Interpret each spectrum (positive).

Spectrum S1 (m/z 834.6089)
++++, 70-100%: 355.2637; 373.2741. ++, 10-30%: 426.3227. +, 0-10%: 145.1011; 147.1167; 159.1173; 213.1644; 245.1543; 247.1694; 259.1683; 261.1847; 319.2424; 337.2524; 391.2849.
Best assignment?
Composition C48H84NO10+; not identified further. Estimated probability 0.95. RT 263 s.
Peak formulas, by exact mass: 426.3227: C24H44NO5+; 391.2849: C24H39O4+; 373.2741: C24H37O3+; 355.2637: C24H35O2+; 337.2524: C24H33O+; 213.1644: C16H21+

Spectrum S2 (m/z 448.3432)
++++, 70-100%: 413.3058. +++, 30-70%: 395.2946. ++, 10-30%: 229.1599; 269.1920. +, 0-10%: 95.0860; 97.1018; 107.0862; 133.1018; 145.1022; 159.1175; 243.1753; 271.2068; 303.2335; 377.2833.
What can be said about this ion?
Composition C27H46NO4+; not identified further. Class: Steroids and steroid derivatives. Estimated probability 0.98. RT 267 s.
Peak formulas, by exact mass: 413.3058: C27H41O3+ (loss of H2O + NH3); 395.2946: C27H39O2+ (loss of 2 H2O + NH3); 377.2833: C27H37O+ (loss of H9NO3); 271.2068: C19H27O+; 243.1753: C17H23O+; 229.1599: C16H21O+; 159.1175: C12H15+; 145.1022: C11H13+; 133.1018: C10H13+; 107.0862: C8H11+; 97.1018: C7H13+; 95.0860: C7H11+

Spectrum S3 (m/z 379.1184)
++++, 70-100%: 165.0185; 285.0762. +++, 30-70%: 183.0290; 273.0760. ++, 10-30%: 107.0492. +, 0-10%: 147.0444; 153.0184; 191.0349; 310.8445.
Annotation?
Composition C22H19O6+; not identified further. Class: Diarylheptanoids. Estimated probability 1.00. RT 284 s.
Peak formulas, by exact mass: 285.0762: C16H13O5+ (loss of C6H6O); 273.0760: C15H13O5+; 191.0349: C10H7O4+; 183.0290: C8H7O5+; 165.0185: C8H5O4+; 153.0184: C7H5O4+; 147.0444: C9H7O2+; 107.0492: C7H7O+

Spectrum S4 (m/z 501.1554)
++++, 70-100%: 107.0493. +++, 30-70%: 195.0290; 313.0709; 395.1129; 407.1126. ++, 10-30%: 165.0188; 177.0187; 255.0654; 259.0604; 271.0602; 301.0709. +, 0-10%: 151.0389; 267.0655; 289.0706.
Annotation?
Likely formula C29H24O8 ([M+H]+, ion C29H25O8+). Class: Diarylheptanoids. Estimated probability 0.97. RT 287 s.
Chance of each structure for C29H24O8 [M+H]+: gericudranin D, O=C1c2c(O)c(Cc3ccc(O)cc3)c(O)c(Cc3ccc(O)cc3)c2OC(c2ccc(O)cc2)C1O: 0.14; not listed: 0.86
Peak formulas, by exact mass: 407.1126: C23H19O7+ (loss of C6H6O); 395.1129: C22H19O7+; 313.0709: C17H13O6+; 301.0709: C16H13O6+; 289.0706: C15H13O6+; 271.0602: C15H11O5+; 267.0655: C16H11O4+; 259.0604: C14H11O5+; 255.0654: C15H11O4+; 195.0290: C9H7O5+; 177.0187: C9H5O4+; 165.0188: C8H5O4+; 151.0389: C8H7O3+; 107.0493: C7H7O+

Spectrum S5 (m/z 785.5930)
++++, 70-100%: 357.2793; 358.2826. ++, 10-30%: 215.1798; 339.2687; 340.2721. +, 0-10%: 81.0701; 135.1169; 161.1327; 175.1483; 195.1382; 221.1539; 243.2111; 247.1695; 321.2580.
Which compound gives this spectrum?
Composition C48H81O8+; not identified further. Class: Steroids and steroid derivatives. Estimated probability 1.00. RT 327 s.
Chance of each structure for C24H40O4 [2M+H]+: Deoxycholic acid, CC(CCC(=O)O)C1CCC2C3CCC4CC(O)CCC4(C)C3CC(O)C12C: 0.30; ChenoDeoxyCholic acid, CC(CCC(=O)O)C1CCC2C3C(O)CC4CC(O)CCC4(C)C3CCC12C: 0.14; CC(CCC(=O)O)C1CCC2C3CCC4CC(O)CCC4(C)C3C(O)CC12C: 0.06; 1beta,3alpha-Dihydroxy-5beta-cholan-24-oic Acid, CC(CCC(=O)O)C1CCC2C3CCC4CC(O)CC(O)C4(C)C3CCC12C: 0.06; Hyodeoxycholic acid, CC(CCC(=O)O)C1CCC2C3CC(O)C4CC(O)CCC4(C)C3CCC12C: 0.06; not listed: 0.38
Peak formulas, by exact mass: 357.2793: C24H37O2+; 339.2687: C24H35O+; 321.2580: C24H33+; 247.1695: C16H23O2+; 243.2111: C18H27+; 221.1539: C14H21O2+; 215.1798: C16H23+; 195.1382: C12H19O2+; 175.1483: C13H19+; 161.1327: C12H17+; 135.1169: C10H15+; 81.0701: C6H9+

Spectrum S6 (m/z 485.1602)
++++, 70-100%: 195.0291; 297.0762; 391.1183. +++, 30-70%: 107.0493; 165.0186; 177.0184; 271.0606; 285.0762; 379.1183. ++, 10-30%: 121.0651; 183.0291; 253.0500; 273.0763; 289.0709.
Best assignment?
Likely formula C29H24O7 ([M+H]+, ion C29H25O7+). Class: Diarylheptanoids. Estimated probability 1.00. RT 332 s.
Peak formulas, by exact mass: 391.1183: C23H19O6+ (loss of C6H6O); 379.1183: C22H19O6+; 297.0762: C17H13O5+; 289.0709: C15H13O6+; 285.0762: C16H13O5+; 273.0763: C15H13O5+; 271.0606: C15H11O5+; 253.0500: C15H9O4+; 195.0291: C9H7O5+; 183.0291: C8H7O5+; 177.0184: C9H5O4+; 165.0186: C8H5O4+; 121.0651: C8H9O+; 107.0493: C7H7O+

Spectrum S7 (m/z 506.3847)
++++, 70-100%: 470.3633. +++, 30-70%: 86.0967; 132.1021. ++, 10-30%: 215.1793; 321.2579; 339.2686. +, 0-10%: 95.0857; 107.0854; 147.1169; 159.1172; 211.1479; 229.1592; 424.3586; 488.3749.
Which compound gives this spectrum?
Likely formula C30H51NO5 ([M+H]+, ion C30H52NO5+). Class: Steroids and steroid derivatives. Estimated probability 0.99. RT 342 s.
Chance of each structure for C30H51NO5 [M+H]+: leucinodeoxycholic acid, CC(C)CC(NC(=O)CCC(C)C1CCC2C3CCC4CC(O)CCC4(C)C3CC(O)C12C)C(=O)O: 0.49; Ile-DCA, CCC(C)C(NC(=O)CCC(C)C1CCC2C3CCC4CC(O)CCC4(C)C3CC(O)C12C)C(=O)O: 0.11; Leucine conjugated chenodeoxycholic acid, CC(C)CC(NC(=O)CCC(C)C1CCC2C3C(O)CC4CC(O)CCC4(C)C3CCC12C)C(=O)O: 0.03; not listed: 0.37
Peak formulas, by exact mass: 488.3749: C30H50NO4+ (loss of H2O); 470.3633: C30H48NO3+ (loss of 2 H2O); 424.3586: C29H46NO+ (loss of CH6O4); 229.1592: C16H21O+; 215.1793: C16H23+; 211.1479: C16H19+; 159.1172: C12H15+; 147.1169: C11H15+; 132.1021: C6H14NO2+; 107.0854: C8H11+; 95.0857: C7H11+; 86.0967: C5H12N+

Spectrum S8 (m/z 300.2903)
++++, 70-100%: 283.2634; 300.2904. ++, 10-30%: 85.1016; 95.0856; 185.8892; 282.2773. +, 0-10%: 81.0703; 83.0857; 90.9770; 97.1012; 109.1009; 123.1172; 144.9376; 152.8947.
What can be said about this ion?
Composition C18H38NO2+; not identified further. Class: Organonitrogen compounds. Estimated probability 1.00. RT 428 s.
Peak formulas, by exact mass: 300.2904: C18H38NO2+ (precursor); 283.2634: C18H35O2+ (loss of NH3); 123.1172: C9H15+; 109.1009: C8H13+; 97.1012: C7H13+; 95.0856: C7H11+; 85.1016: C6H13+; 83.0857: C6H11+; 81.0703: C6H9+

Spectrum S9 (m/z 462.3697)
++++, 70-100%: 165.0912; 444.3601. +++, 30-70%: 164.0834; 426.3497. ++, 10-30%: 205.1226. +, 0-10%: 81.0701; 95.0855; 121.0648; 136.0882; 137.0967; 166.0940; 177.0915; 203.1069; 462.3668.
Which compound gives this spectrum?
Formula C27H47N3O3 ([M+H]+), rings plus double bonds: 6. No structure assigned. RT 449 s.
Peak formulas, by exact mass: 462.3668: C27H48N3O3+ (precursor); 444.3601: C27H46N3O2+ (loss of H2O); 426.3497: C27H44N3O+ (loss of 2 H2O); 205.1226: C13H17O2+; 165.0912: C10H13O2+; 164.0834: C10H12O2+•

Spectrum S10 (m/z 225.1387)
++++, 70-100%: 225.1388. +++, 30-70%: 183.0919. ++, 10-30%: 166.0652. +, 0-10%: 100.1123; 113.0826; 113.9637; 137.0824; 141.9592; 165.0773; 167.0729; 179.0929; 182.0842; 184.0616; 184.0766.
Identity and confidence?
Likely formula C15H16N2 ([M+H]+, ion C15H17N2+). Estimated probability 0.97. RT 500 s.
Peak formulas, by exact mass: 225.1388: C15H17N2+ (precursor); 183.0919: C12H11N2+ (loss of C3H6); 182.0842: C12H10N2+•; 166.0652: C12H8N+ (loss of C3H9N)

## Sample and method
Source: Mus musculus
MS platform: Q Exactive
Study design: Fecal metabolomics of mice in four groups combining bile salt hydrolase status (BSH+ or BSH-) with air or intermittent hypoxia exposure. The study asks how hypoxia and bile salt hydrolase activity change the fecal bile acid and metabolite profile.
Sample metadata: material: feces
Data set: IHCair BSH mouse fecal QE
